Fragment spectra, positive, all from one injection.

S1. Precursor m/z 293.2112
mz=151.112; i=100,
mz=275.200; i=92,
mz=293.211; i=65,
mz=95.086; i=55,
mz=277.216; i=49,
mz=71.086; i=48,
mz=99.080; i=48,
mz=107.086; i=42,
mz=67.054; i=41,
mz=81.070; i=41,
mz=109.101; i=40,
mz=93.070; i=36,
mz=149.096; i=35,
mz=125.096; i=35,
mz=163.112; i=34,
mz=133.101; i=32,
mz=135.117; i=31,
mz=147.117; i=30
Fragment formulas: 275.200 C18H27O2+, 151.112 C10H15O+, 95.086 C7H11+, 71.086 C5H11+. Ion formula C18H29O3+; adduct and structure open. Class: Fatty Acyls. It comes off at 4.5 min.

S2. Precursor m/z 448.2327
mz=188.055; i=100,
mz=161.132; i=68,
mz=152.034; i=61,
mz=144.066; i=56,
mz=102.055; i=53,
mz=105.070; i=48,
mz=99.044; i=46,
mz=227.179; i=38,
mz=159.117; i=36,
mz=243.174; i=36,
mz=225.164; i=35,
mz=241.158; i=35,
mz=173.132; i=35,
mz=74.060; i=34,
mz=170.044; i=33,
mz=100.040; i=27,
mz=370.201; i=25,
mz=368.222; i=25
Peaks explained: 188.055 C7H10NO5+, 152.034 C7H6NO3+. Likely formula C24H33NO7 ([M+H]+, ion C24H34NO7+). It comes off at 4.5 min.

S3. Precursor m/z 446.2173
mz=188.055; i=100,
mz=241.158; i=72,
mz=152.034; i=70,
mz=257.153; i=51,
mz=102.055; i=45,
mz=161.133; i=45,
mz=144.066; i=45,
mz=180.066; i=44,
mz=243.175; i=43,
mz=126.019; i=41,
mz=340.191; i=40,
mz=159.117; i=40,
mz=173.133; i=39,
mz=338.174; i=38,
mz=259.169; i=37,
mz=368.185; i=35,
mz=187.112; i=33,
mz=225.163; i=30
Ion formula C24H32NO7+; adduct and structure open. It comes off at 4.0 min.

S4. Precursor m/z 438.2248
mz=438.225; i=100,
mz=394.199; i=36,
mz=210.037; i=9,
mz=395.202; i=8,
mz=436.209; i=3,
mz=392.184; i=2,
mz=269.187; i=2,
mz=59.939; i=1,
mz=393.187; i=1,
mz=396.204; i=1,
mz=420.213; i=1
Likely formula C24H33NO5 ([M+Na]+, ion C24H33NNaO5+). It comes off at 4.5 min.

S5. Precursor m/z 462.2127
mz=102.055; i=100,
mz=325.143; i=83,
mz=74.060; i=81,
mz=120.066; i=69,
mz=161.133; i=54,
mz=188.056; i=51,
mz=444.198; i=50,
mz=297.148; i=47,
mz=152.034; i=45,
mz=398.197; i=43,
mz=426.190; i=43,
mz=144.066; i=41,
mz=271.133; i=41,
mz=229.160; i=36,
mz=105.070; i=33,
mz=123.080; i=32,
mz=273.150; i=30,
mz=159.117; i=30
Assigned ions: 325.143 C20H21O4+, 102.055 C4H8NO2+, 74.060 C3H8NO+. Ion formula C24H32NO8+; adduct and structure open. It comes off at 4.1 min.

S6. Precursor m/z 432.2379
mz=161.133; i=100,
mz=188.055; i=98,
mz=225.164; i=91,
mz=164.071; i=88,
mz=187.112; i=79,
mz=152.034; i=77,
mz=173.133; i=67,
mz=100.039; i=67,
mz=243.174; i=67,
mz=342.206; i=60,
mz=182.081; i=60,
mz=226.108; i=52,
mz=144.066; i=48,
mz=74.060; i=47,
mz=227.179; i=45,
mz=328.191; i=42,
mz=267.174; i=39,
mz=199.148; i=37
Peaks explained: 225.164 C17H21+, 188.055 C7H10NO5+. Likely formula C24H33NO6 ([M+H]+, ion C24H34NO6+). It comes off at 4.5 min.

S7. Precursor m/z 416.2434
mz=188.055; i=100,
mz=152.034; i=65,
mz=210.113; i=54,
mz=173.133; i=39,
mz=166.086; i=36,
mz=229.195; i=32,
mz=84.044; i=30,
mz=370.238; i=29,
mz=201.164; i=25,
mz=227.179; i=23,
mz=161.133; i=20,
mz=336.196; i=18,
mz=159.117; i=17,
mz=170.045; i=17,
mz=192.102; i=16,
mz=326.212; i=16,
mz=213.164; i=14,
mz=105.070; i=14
Main product ions: 210.113 C11H16NO3+, 188.055 C7H10NO5+, 152.034 C7H6NO3+. Likely formula C24H33NO5 ([M+H]+, ion C24H34NO5+). It comes off at 4.5 min.

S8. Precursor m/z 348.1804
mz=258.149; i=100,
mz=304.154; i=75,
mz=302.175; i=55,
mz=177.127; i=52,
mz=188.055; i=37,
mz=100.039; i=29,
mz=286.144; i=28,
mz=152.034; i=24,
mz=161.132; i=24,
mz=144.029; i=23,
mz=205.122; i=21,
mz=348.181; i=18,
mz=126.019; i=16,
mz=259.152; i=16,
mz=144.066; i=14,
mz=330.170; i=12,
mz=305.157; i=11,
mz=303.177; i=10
Fragment formulas: 304.154 C17H22NO4+, 258.149 C16H20NO2+. Ion formula C19H26NO5+; adduct and structure open. It comes off at 3.8 min.

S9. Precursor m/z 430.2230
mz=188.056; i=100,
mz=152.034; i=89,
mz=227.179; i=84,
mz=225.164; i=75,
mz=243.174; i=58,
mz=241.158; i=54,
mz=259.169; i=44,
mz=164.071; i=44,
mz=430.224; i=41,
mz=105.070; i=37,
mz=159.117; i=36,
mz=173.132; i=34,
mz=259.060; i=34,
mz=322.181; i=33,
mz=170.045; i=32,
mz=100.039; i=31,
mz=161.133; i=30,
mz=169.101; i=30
Likely formula C24H31NO6 ([M+H]+, ion C24H32NO6+). It comes off at 3.7 min.

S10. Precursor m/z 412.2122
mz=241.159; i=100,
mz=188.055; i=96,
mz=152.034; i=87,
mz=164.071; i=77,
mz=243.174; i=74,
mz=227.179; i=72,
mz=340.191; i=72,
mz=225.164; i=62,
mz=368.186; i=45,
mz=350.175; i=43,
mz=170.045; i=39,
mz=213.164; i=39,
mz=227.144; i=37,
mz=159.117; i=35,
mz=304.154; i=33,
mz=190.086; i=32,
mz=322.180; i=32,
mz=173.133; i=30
Assigned ions: 241.159 C17H21O+, 188.055 C7H10NO5+, 164.071 C9H10NO2+, 152.034 C7H6NO3+. Ion formula C24H30NO5+; adduct and structure open. It comes off at 4.0 min.

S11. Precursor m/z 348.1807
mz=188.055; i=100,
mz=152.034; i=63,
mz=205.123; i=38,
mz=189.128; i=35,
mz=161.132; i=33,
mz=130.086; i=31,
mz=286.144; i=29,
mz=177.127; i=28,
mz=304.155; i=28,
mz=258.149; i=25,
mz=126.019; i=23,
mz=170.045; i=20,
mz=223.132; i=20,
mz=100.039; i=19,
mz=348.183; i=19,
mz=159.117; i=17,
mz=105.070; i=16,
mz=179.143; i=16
Assigned ions: 205.123 C13H17O2+, 189.128 C13H17O+, 188.055 C7H10NO5+, 152.034 C7H6NO3+. Ion formula C19H26NO5+; adduct and structure open. It comes off at 4.2 min.

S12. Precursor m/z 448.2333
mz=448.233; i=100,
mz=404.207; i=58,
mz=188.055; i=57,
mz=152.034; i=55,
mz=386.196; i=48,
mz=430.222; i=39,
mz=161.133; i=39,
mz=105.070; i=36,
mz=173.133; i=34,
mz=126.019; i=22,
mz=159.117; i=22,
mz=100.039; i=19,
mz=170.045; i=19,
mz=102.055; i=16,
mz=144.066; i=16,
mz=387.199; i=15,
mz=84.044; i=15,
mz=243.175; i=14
Fragment formulas: 404.207 C22H30NO6+, 188.055 C7H10NO5+, 152.034 C7H6NO3+. Likely formula C24H33NO7 ([M+H]+, ion C24H34NO7+). It comes off at 3.7 min.

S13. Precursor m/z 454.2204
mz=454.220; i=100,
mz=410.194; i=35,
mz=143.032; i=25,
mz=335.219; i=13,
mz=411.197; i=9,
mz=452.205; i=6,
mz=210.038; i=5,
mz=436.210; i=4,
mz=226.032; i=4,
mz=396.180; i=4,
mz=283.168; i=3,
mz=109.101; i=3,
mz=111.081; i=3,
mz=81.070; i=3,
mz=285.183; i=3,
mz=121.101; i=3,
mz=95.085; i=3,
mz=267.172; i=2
Assigned ions: 436.210 C24H31NNaO5+, 410.194 C22H29NNaO5+, 283.168 C17H24NaO2+, 226.032 C7H9NNaO6+, 210.038 C7H9NNaO5+, 143.032 C4H8NaO4+. Likely formula C24H33NO6 ([M+Na]+, ion C24H33NNaO6+). It comes off at 4.1 min.

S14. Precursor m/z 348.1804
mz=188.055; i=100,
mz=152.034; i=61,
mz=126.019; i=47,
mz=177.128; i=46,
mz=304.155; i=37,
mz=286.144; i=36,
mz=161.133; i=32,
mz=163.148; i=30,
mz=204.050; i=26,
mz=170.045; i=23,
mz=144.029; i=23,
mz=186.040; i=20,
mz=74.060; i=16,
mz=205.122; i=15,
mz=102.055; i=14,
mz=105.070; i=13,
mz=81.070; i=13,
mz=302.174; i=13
Main product ions: 188.055 C7H10NO5+, 152.034 C7H6NO3+, 126.019 C5H4NO3+. Likely formula C19H25NO5 ([M+H]+, ion C19H26NO5+). It comes off at 4.4 min.

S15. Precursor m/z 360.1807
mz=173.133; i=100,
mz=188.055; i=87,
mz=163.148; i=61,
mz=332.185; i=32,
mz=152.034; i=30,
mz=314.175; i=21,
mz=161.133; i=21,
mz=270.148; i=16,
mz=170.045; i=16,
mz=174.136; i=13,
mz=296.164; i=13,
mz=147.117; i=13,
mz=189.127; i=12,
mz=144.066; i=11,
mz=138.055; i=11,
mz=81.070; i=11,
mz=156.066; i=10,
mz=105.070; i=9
Peaks explained: 188.055 C7H10NO5+, 173.133 C13H17+. Likely formula C20H25NO5 ([M+H]+, ion C20H26NO5+). It comes off at 4.0 min.

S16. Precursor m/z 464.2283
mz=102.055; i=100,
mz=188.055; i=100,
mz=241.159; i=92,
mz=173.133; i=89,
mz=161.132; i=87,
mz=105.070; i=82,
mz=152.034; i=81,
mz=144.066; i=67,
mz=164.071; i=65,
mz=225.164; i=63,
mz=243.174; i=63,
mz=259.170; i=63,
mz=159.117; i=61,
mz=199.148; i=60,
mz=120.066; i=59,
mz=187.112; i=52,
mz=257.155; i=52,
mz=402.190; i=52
Fragments: 188.055 C7H10NO5+, 102.055 C4H8NO2+. Ion formula C24H34NO8+; adduct and structure open. It comes off at 3.7 min.

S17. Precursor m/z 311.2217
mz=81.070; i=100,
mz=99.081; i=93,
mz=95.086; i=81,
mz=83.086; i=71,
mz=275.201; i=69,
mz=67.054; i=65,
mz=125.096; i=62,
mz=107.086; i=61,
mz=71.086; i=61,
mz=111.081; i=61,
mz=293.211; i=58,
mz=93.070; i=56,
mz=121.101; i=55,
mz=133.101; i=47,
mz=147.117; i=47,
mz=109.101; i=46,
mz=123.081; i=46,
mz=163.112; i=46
Assigned ions: 99.081 C6H11O+, 95.086 C7H11+, 83.086 C6H11+, 81.070 C6H9+. Ion formula C18H31O4+; adduct and structure open. It comes off at 4.2 min.

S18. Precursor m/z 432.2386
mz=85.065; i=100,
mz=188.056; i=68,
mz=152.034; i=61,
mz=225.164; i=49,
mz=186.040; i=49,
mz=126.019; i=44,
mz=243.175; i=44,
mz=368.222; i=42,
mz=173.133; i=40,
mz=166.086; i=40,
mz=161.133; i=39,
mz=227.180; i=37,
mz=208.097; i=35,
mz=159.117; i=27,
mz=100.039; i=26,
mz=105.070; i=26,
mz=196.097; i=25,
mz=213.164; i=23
Fragment formulas: 188.056 C7H10NO5+, 85.065 C5H9O+. Likely formula C24H33NO6 ([M+H]+, ion C24H34NO6+). It comes off at 4.1 min.

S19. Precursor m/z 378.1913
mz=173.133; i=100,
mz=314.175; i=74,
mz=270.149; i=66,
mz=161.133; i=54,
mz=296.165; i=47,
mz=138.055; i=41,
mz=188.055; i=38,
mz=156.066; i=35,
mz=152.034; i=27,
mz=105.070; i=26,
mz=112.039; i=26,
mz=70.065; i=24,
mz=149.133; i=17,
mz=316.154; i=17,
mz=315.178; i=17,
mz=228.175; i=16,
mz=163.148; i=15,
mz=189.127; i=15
Likely formula C20H27NO6 ([M+H]+, ion C20H28NO6+). It comes off at 4.2 min.

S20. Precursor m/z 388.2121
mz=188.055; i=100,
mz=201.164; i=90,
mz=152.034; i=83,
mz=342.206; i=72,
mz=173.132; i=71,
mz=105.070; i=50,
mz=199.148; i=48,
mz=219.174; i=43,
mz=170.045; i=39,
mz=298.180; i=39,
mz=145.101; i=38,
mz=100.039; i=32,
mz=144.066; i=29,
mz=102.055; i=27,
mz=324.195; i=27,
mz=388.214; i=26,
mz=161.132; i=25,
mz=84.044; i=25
Peaks explained: 201.164 C15H21+, 188.055 C7H10NO5+, 152.034 C7H6NO3+. Ion formula C22H30NO5+; adduct and structure open. It comes off at 4.5 min.

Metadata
The study covers: Alternaria sp. CIGOM4, Penicillium echinulatum CONTIG4, Biatriospora sp. CIGOM2, Penicillium sp. CIGOM10
Acquired on: Q Exactive Plus
Extract: methanol-chloroform 1:1, defatted with hexane
Material: fungal solid rice culture extract
Data set: SELECTED DEEP SEA SEDIMENT FUNGI CIGOM 20211012
MassIVE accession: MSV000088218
